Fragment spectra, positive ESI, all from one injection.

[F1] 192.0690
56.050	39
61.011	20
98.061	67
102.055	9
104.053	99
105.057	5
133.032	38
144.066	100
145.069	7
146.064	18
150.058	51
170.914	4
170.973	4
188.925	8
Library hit: N-acetyl-dl-methionine; C7H13NO3S; [M+H]+; CSCCC(NC(C)=O)C(=O)O. Could also be CCCC(=O)NC(CS)C(=O)O. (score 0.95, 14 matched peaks). Retention time: 1.1 min.
Assigned peaks: 150.058 C5H12NO2S+ loss of C2H2O; 146.064 C6H12NOS+ loss of CH2O2; 144.066 C6H10NO3+ loss of CH4S; 133.032 C5H9O2S+ loss of C2H5NO; 104.053 C4H10NS+ loss of C3H4O3; 102.055 C4H8NO2+ loss of C3H6OS; 98.061 C5H8NO+ loss of C2H6O2S; 61.011 C2H5S+; 56.050 C3H6N+

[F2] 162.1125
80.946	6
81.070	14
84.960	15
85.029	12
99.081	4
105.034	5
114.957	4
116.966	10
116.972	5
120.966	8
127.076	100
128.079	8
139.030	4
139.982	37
C7H16NO3+; most likely C7H12O3 as [M+NH4]+. No structure assigned. Confidence 0.94. Retention time: 0.6 min.
Assigned peaks: 127.076 C7H11O2+ loss of H2O + NH3; 99.081 C6H11O+ loss of CH5NO2; 85.029 C4H5O2+ loss of C3H11NO; 81.070 C6H9+ loss of CH7NO3
Ranked candidates for C7H12O3 [M+NH4]+: 3-Butyrl propionic acid, CCCC(=O)CCC(=O)O 14%; something else 86%

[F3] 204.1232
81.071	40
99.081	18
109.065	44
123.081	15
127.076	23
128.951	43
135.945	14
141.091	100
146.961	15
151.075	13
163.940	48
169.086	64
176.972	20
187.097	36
C9H18NO4+; most likely C9H14O4 as [M+NH4]+. No structure assigned. Confidence 0.99. Retention time: 0.8 min.
Assigned peaks: 187.097 C9H15O4+ loss of NH3; 169.086 C9H13O3+ loss of H2O + NH3; 151.075 C9H11O2+ loss of 2 H2O + NH3; 141.091 C8H13O2+ loss of CH5NO2; 127.076 C7H11O2+ loss of C2H7NO2; 123.081 C8H11O+ loss of CH7NO3; 109.065 C7H9O+ loss of C2H9NO3; 99.081 C6H11O+; 81.071 C6H9+
Ranked candidates for C9H14O4 [M+NH4]+: 1,1-Cyclopentanediacetic acid, O=C(O)CC1(CC(=O)O)CCCC1 16%; 3-(2,2-dimethyl-5-oxooxolan-3-yl)propanoic acid, CC1(C)OC(=O)CC1CCC(=O)O 4%; something else 80%

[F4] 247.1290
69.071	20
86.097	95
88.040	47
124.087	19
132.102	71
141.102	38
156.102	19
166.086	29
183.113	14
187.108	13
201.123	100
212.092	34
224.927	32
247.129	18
Formula C10H18N2O5, ion [M+H]+. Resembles aspartylleucine (C(=O)(NC(CC(C)C)C(=O)O)C(N)CC(=O)O) but not peak for peak; possibly an isomer. Retention time: 0.6 min.
Assigned peaks: 247.129 precursor; 212.092 C10H14NO4+ loss of H2O + NH3; 201.123 C9H17N2O3+ loss of CH2O2; 187.108 C8H15N2O3+ loss of C2H4O2; 183.113 C9H15N2O2+ loss of CH2O2 + H2O; 166.086 C9H12NO2+ loss of CH7NO3; 156.102 C8H14NO2+ loss of C2H5NO3; 141.102 C7H13N2O+; 132.102 C6H14NO2+; 88.040 C3H6NO2+; 86.097 C5H12N+; 69.071 C5H9+

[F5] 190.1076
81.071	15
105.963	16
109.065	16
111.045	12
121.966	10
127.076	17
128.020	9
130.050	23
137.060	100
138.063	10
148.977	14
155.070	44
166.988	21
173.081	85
Ion formula C8H16NO4+; adduct and structure open. Confidence 1.00. Retention time: 1.4 min.
Assigned peaks: 173.081 C8H13O4+ loss of NH3; 155.070 C8H11O3+ loss of H2O + NH3; 137.060 C8H9O2+ loss of 2 H2O + NH3; 127.076 C7H11O2+ loss of CH5NO2; 111.045 C6H7O2+ loss of C2H9NO2; 109.065 C7H9O+ loss of CH7NO3; 81.071 C6H9+

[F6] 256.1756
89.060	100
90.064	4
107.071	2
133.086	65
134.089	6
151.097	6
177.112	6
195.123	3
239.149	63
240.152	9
Best structure, with high confidence: pentaethylene glycol, OCCOCCOCCOCCOCCO (C10H22O6, [M+NH4]+). Confidence 0.91. Retention time: 1.0 min.
Assigned peaks: 239.149 C10H23O6+ loss of NH3; 177.112 C8H17O4+ loss of C2H9NO2; 151.097 C6H15O4+; 133.086 C6H13O3+; 89.060 C4H9O2+
Ranked candidates for C10H22O6 [M+NH4]+: pentaethylene glycol, OCCOCCOCCOCCOCCO 91%; something else 9%

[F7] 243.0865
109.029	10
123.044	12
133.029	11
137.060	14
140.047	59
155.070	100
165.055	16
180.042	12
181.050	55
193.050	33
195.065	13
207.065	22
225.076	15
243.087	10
C11H15O6+; most likely C11H14O6 as [M+H]+. No structure assigned. Confidence 0.98. Retention time: 1.3 min.
Assigned peaks: 243.087 precursor; 225.076 C11H13O5+ loss of H2O; 207.065 C11H11O4+ loss of 2 H2O; 195.065 C10H11O4+ loss of CH4O2; 193.050 C10H9O4+ loss of CH6O2; 181.050 C9H9O4+ loss of C2H6O2; 180.042 C9H8O4+•; 165.055 C9H9O3+ loss of C2H6O3; 155.070 C8H11O3+ loss of C3H4O3; 140.047 C7H8O3+•; 137.060 C8H9O2+; 133.029 C8H5O2+; 123.044 C7H7O2+; 109.029 C6H5O2+
Ranked candidates for C11H14O6 [M+H]+: 2,3-dihydroxy-1-(4-hydroxy-3,5-dimethoxyphenyl)propan-1-one, COc1cc(C(=O)C(O)CO)cc(OC)c1O 48%; methyl 2-hydroxy-2-(4-hydroxy-3,5-dimethoxyphenyl)acetate, COC(=O)C(O)c1cc(OC)c(O)c(OC)c1 4%; something else 48%

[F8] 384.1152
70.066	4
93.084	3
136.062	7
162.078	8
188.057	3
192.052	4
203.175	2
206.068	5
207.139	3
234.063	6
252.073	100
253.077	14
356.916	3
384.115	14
[M+H]+, C14H17N5O8, O=C(O)CC(Nc1ncnc2c1ncn2C1OC(CO)C(O)C1O)C(=O)O, S-N6-succinyladenosine [level 2]. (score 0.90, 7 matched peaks). Retention time: 0.7 min.
Assigned peaks: 384.115 precursor; 252.073 C9H10N5O4+; 234.063 C9H8N5O3+; 206.068 C8H8N5O2+; 192.052 C7H6N5O2+; 162.078 C7H8N5+; 136.062 C5H6N5+ protonated adenine

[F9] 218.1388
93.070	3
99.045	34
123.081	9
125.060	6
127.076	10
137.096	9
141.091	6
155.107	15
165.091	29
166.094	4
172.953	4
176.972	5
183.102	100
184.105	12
Ion formula C10H20NO4+; adduct and structure open. Confidence 1.00. Retention time: 1.7 min.
Assigned peaks: 183.102 C10H15O3+ loss of H2O + NH3; 165.091 C10H13O2+ loss of 2 H2O + NH3; 155.107 C9H15O2+ loss of CH5NO2; 141.091 C8H13O2+ loss of C2H7NO2; 137.096 C9H13O+ loss of CH7NO3; 127.076 C7H11O2+ loss of C3H9NO2; 125.060 C7H9O2+ loss of C3H11NO2; 123.081 C8H11O+ loss of C2H9NO3; 99.045 C5H7O2+

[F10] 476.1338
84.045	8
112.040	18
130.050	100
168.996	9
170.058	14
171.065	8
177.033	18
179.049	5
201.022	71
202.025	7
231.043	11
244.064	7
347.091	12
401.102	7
C18H26N3O10S+; most likely C18H25N3O10S as [M+H]+. No structure assigned. Likely class: Carboxylic acids and derivatives. Confidence 0.98. Retention time: 2.0 min.
Assigned peaks: 401.102 C16H21N2O8S+ loss of C2H5NO2; 244.064 C10H14NO4S+; 201.022 C8H9O4S+; 179.049 C5H11N2O3S+; 177.033 C5H9N2O3S+; 171.065 C8H11O4+; 170.058 C8H10O4+•; 168.996 C7H5O3S+; 130.050 C5H8NO3+; 112.040 C5H6NO2+; 84.045 C4H6NO+

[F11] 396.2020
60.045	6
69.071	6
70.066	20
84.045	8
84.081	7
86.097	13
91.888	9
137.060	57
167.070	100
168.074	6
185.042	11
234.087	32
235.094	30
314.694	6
C20H30NO7+; most likely C20H26O7 as [M+NH4]+. No structure assigned. Confidence 0.92. Retention time: 2.2 min.
Assigned peaks: 167.070 C9H11O3+; 137.060 C8H9O2+; 69.071 C5H9+
Ranked candidates for C20H26O7 [M+NH4]+: 4,7,9,9'-Tetrahydroxy-3,3'-dimethoxy-8-O-4'-neolignan, COc1cc(C(O)C(CO)Oc2ccc(CCCO)cc2OC)ccc1O 8%; CCOC(c1ccc(O)c(OC)c1)C(CO)c1cc(OC)c(O)c(OC)c1 3%; COc1cc(C(OC)C(CO)Oc2ccc(C(C)O)cc2OC)ccc1O (in silico) 3%; something else 86%

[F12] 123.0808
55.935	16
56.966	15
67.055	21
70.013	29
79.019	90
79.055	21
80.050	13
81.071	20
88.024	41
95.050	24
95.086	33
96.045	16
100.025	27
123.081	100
C8H11O+; most likely C8H10O as [M+H]+. No structure assigned. Confidence 0.94. Retention time: 1.2 min.
Assigned peaks: 123.081 precursor; 95.086 C7H11+ loss of CO; 95.050 C6H7O+ loss of C2H4; 81.071 C6H9+ loss of C2H2O; 79.055 C6H7+ loss of C2H4O; 79.019 C5H3O+ loss of C3H8; 67.055 C5H7+ loss of C3H4O

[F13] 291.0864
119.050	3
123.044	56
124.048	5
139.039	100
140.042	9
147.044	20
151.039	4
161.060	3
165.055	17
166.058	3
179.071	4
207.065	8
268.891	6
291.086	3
[M+H]+ of epicatechin (C15H14O6); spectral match. Oc1cc(O)c2c(c1)OC(c1ccc(O)c(O)c1)C(O)C2 The isomer 3`,4,4`,5,7-Pentahydroxyflavan (Oc1cc(O)c2c(c1)OC(c1ccc(O)c(O)c1)CC2O) fits about as well. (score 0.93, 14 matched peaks). Retention time: 2.0 min.
Assigned peaks: 291.086 precursor; 207.065 C11H11O4+ loss of C4H4O2; 179.071 C10H11O3+; 165.055 C9H9O3+; 161.060 C10H9O2+; 151.039 C8H7O3+; 147.044 C9H7O2+; 139.039 C7H7O3+; 123.044 C7H7O2+; 119.050 C8H7O+

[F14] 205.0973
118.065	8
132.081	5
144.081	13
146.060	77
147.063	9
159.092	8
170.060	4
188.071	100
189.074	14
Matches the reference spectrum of Tryptophan. Formula C11H12N2O2, ion [M+H]+, structure NC(Cc1c[nH]c2ccccc12)C(=O)O. The isomer O=C(O)CNCc1c[nH]c2ccccc12 fits about as well. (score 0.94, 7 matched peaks). Retention time: 1.0 min.
Assigned peaks: 188.071 C11H10NO2+ loss of NH3; 170.060 C11H8NO+ loss of H2O + NH3; 159.092 C10H11N2+ loss of CH2O2; 146.060 C9H8NO+ loss of C2H5NO; 144.081 C10H10N+ loss of CH3NO2; 132.081 C9H10N+ loss of C2H3NO2; 118.065 C8H8N+ loss of C3H5NO2

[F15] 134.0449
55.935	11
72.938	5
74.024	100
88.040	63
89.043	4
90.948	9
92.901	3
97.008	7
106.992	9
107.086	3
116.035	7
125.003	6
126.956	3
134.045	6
Best structure, with high confidence: Aspartic acid, NC(CC(=O)O)C(=O)O (C4H7NO4, [M+H]+). Likely class: Carboxylic acids and derivatives. Confidence 0.96. Retention time: 1.3 min.
Assigned peaks: 134.045 precursor; 116.035 C4H6NO3+ loss of H2O; 88.040 C3H6NO2+ loss of CH2O2; 74.024 C2H4NO2+ loss of C2H4O2
Ranked candidates for C4H7NO4 [M+H]+: Aspartic acid, NC(CC(=O)O)C(=O)O 96%; something else 4%

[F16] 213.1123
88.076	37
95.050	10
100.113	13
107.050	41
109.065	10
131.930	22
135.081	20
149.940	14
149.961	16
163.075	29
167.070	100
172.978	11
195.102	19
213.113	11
C11H17O4+; most likely C11H16O4 as [M+H]+. No structure assigned. Confidence 0.98. Retention time: 2.2 min.
Assigned peaks: 213.113 precursor; 195.102 C11H15O3+ loss of H2O; 167.070 C9H11O3+ loss of C2H6O; 163.075 C10H11O2+ loss of CH6O2; 135.081 C9H11O+ loss of C2H6O3; 109.065 C7H9O+; 107.050 C7H7O+; 95.050 C6H7O+
Ranked candidates for C11H16O4 [M+H]+: 4-(3-hydroxypropyl)-2,6-dimethoxyphenol, COc1cc(CCCO)cc(OC)c1O 21%; something else 79%

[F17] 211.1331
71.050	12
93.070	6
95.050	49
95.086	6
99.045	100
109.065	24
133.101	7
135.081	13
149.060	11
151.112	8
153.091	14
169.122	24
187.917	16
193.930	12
Ion formula C12H19O3+; adduct and structure open. Confidence 1.00. Retention time: 2.1 min.
Assigned peaks: 169.122 C10H17O2+ loss of C2H2O; 153.091 C9H13O2+ loss of C3H6O; 151.112 C10H15O+ loss of C2H4O2; 149.060 C9H9O2+ loss of C3H10O; 135.081 C9H11O+ loss of C3H8O2; 133.101 C10H13+ loss of C2H6O3; 109.065 C7H9O+; 99.045 C5H7O2+; 95.086 C7H11+; 95.050 C6H7O+; 93.070 C7H9+; 71.050 C4H7O+

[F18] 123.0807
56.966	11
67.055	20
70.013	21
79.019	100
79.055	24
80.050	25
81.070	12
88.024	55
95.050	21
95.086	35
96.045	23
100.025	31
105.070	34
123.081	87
C8H11O+; most likely C8H10O as [M+H]+. No structure assigned. Confidence 0.93. Retention time: 0.7 min.
Assigned peaks: 123.081 precursor; 105.070 C8H9+ loss of H2O; 95.086 C7H11+ loss of CO; 95.050 C6H7O+ loss of C2H4; 81.070 C6H9+ loss of C2H2O; 79.055 C6H7+ loss of C2H4O; 79.019 C5H3O+ loss of C3H8; 67.055 C5H7+ loss of C3H4O

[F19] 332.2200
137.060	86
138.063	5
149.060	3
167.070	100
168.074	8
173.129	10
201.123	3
No confident match or formula. Retention time: 2.1 min.

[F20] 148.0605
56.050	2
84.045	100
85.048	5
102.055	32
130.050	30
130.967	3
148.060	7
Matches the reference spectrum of glutamic acid. Formula C5H9NO4, ion [M+H]+, structure NC(CCC(=O)O)C(=O)O. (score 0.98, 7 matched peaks). Retention time: 0.4 min.
Assigned peaks: 148.060 precursor; 130.050 C5H8NO3+ loss of H2O; 102.055 C4H8NO2+ loss of CH2O2; 84.045 C4H6NO+ loss of CH2O2 + H2O; 56.050 C3H6N+ loss of C2H4O4

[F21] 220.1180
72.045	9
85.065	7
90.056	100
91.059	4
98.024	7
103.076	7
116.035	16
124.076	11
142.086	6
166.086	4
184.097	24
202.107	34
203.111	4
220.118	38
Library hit: pantothenic acid; C9H17NO5; [M+H]+; CC(C)(CO)C(O)C(=O)NCCC(=O)O. Retention time: 0.6 min.
Assigned peaks: 220.118 precursor; 202.107 C9H16NO4+ loss of H2O; 184.097 C9H14NO3+ loss of 2 H2O; 166.086 C9H12NO2+ loss of 3 H2O; 142.086 C7H12NO2+ loss of C2H6O3; 124.076 C7H10NO+ loss of C2H8O4; 116.035 C4H6NO3+; 103.076 C5H11O2+; 98.024 C4H4NO2+; 90.056 C3H8NO2+; 85.065 C5H9O+; 72.045 C3H6NO+

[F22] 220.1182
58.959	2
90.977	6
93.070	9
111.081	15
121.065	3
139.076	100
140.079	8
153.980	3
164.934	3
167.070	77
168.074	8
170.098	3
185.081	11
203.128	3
C9H18NO5+; most likely C9H14O5 as [M+NH4]+. No structure assigned. Confidence 0.99. Retention time: 2.0 min.
Assigned peaks: 185.081 C9H13O4+ loss of H2O + NH3; 167.070 C9H11O3+ loss of 2 H2O + NH3; 139.076 C8H11O2+ loss of CH7NO3; 111.081 C7H11O+; 93.070 C7H9+
Ranked candidates for C9H14O5 [M+NH4]+: 4-oxononanedioic acid, O=C(O)CCCCC(=O)CCC(=O)O 11%; 5-oxononanedioic acid, O=C(O)CCCC(=O)CCCC(=O)O 5%; something else 84%

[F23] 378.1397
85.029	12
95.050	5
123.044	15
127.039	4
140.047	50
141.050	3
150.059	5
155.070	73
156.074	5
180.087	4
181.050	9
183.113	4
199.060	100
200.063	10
Glucosyringic acid, COc1cc(C(=O)O)cc(OC)c1OC1OC(CO)C(O)C(O)C1O or a close isomer (C15H20O10, [M+NH4]+). Confidence 0.94. Retention time: 1.0 min.
Assigned peaks: 199.060 C9H11O5+; 181.050 C9H9O4+; 180.087 C6H14NO5+; 155.070 C8H11O3+; 140.047 C7H8O3+•; 123.044 C7H7O2+; 95.050 C6H7O+; 85.029 C4H5O2+
Ranked candidates for C15H20O10 [M+NH4]+: Glucosyringic acid, COc1cc(C(=O)O)cc(OC)c1OC1OC(CO)C(O)C(O)C1O 40%; Benzoic acid + 1O, 2MeO, O-Hex, COc1cc(C(=O)OC2OC(CO)C(O)C(O)C2O)cc(OC)c1O 12%; something else 48%

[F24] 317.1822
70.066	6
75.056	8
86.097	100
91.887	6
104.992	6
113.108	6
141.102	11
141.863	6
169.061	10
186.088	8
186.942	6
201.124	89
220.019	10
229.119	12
C13H25N4O5+; most likely C13H24N4O5 as [M+H]+. No structure assigned. Confidence 0.95. Retention time: 0.7 min.
Assigned peaks: 229.119 C10H17N2O4+ loss of C3H8N2O; 201.124 C9H17N2O3+; 186.088 C7H12N3O3+; 169.061 C7H9N2O3+; 141.102 C7H13N2O+; 113.108 C6H13N2+; 86.097 C5H12N+; 75.056 C2H7N2O+; 70.066 C4H8N+

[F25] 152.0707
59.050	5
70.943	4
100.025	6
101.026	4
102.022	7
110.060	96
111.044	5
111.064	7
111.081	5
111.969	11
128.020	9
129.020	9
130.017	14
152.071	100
Best structure, with high confidence: Acetaminophen, CC(=O)Nc1ccc(O)cc1 (C8H9NO2, [M+H]+). Confidence 0.91. Retention time: 0.8 min.
Assigned peaks: 152.071 precursor; 111.044 C6H7O2+ loss of C2H3N; 110.060 C6H8NO+ loss of C2H2O; 59.050 C3H7O+ loss of C5H3NO
Ranked candidates for C8H9NO2 [M+H]+: Acetaminophen, CC(=O)Nc1ccc(O)cc1 91%; something else 9%

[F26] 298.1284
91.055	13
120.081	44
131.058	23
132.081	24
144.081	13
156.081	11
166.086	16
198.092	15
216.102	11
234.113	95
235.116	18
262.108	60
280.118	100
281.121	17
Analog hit: a known compound | O=CC(NC(Cc1ccccc1)C(=O)O)C(O)C(O)C(O)CO | [M+H]+ | delta -30.0106 | -CH2O. Likely C14H19NO6, observed as [M+H]+. The link is tentative. Retention time: 0.5 min.
Assigned peaks: 280.118 C14H18NO5+ loss of H2O; 262.108 C14H16NO4+ loss of 2 H2O; 234.113 C13H16NO3+ loss of CH2O2 + H2O; 216.102 C13H14NO2+ loss of CH6O4; 198.092 C13H12NO+; 166.086 C9H12NO2+; 156.081 C11H10N+; 144.081 C10H10N+; 132.081 C9H10N+; 120.081 C8H10N+; 91.055 C7H7+

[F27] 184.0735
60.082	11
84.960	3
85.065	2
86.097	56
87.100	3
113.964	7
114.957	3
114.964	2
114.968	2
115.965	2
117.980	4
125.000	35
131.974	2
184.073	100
C5H14NO4P, seen as [M+H]+. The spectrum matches Phosphocholine, C(C[N+](C)(C)C)OP(=O)([O-])O (MSI level 2). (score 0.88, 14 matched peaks). Retention time: 0.5 min.
Assigned peaks: 184.073 precursor; 125.000 C2H6O4P+ loss of C3H9N; 86.097 C5H12N+ loss of H3PO4; 60.082 C3H10N+ protonated trimethylamine

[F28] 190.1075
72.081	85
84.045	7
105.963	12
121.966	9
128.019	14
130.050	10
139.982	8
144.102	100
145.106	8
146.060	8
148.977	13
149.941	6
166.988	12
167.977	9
Ion formula C8H16NO4+; adduct and structure open. Likely class: Carboxylic acids and derivatives. Confidence 1.00. Retention time: 1.8 min.
Assigned peaks: 144.102 C7H14NO2+ loss of CH2O2; 130.050 C5H8NO3+ loss of C3H8O; 84.045 C4H6NO+; 72.081 C4H10N+

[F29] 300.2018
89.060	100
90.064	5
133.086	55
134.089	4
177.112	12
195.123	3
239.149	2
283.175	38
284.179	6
Best structure, with high confidence: Hexaethylene glycol, OCCOCCOCCOCCOCCOCCO (C12H26O7, [M+NH4]+). Likely class: Organooxygen compounds. Confidence 0.94. Retention time: 1.9 min.
Assigned peaks: 283.175 C12H27O7+ loss of NH3; 133.086 C6H13O3+; 89.060 C4H9O2+
Ranked candidates for C12H26O7 [M+NH4]+: Hexaethylene glycol, OCCOCCOCCOCCOCCOCCO 94%; something else 6%

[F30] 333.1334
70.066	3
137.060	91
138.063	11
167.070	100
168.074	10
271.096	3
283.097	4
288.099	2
Ion formula C18H21O6+; adduct and structure open. Confidence 1.00. Retention time: 2.2 min.
Assigned peaks: 167.070 C9H11O3+; 137.060 C8H9O2+

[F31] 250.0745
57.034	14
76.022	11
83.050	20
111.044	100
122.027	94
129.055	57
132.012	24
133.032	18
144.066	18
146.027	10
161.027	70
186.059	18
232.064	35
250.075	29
C9H16NO5S+; most likely C9H15NO5S as [M+H]+. No structure assigned. Likely class: Carboxylic acids and derivatives. Confidence 0.95. Retention time: 0.4 min.
Assigned peaks: 250.075 precursor; 232.064 C9H14NO4S+ loss of H2O; 186.059 C8H12NO2S+ loss of CH2O2 + H2O; 161.027 C6H9O3S+ loss of C3H7NO2; 146.027 C5H8NO2S+; 144.066 C6H10NO3+; 133.032 C5H9O2S+; 132.012 C4H6NO2S+; 129.055 C6H9O3+; 122.027 C3H8NO2S+; 111.044 C6H7O2+; 83.050 C5H7O+; 76.022 C2H6NS+; 57.034 C3H5O+
Ranked candidates for C9H15NO5S [M+H]+: CCC(=O)CC(SCC(N)C(=O)O)C(=O)O (in silico) 12%; something else 88%

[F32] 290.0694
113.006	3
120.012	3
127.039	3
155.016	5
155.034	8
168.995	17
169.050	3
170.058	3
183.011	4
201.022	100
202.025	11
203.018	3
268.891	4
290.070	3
Ion formula C11H16NO6S+; adduct and structure open. Confidence 0.99. Retention time: 1.0 min.
Assigned peaks: 290.070 precursor; 201.022 C8H9O4S+ loss of C3H7NO2; 168.995 C7H5O3S+; 155.034 C7H7O4+; 155.016 C7H7O2S+

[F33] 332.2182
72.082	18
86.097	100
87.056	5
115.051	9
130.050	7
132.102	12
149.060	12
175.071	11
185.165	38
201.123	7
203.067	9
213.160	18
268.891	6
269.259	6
C15H30N3O5+; most likely C15H29N3O5 as [M+H]+. No structure assigned. Confidence 0.94. Retention time: 0.7 min.
Assigned peaks: 213.160 C11H21N2O2+; 203.067 C7H11N2O5+; 201.123 C9H17N2O3+; 185.165 C10H21N2O+; 175.071 C6H11N2O4+; 149.060 C9H9O2+; 132.102 C6H14NO2+; 130.050 C5H8NO3+; 115.051 C4H7N2O2+; 87.056 C3H7N2O+; 86.097 C5H12N+; 72.082 C4H10N+

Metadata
Organism: Homo sapiens
Mass spectrometer: Q Exactive
Study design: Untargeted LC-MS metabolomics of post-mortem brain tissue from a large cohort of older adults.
Material: brain tissue
Data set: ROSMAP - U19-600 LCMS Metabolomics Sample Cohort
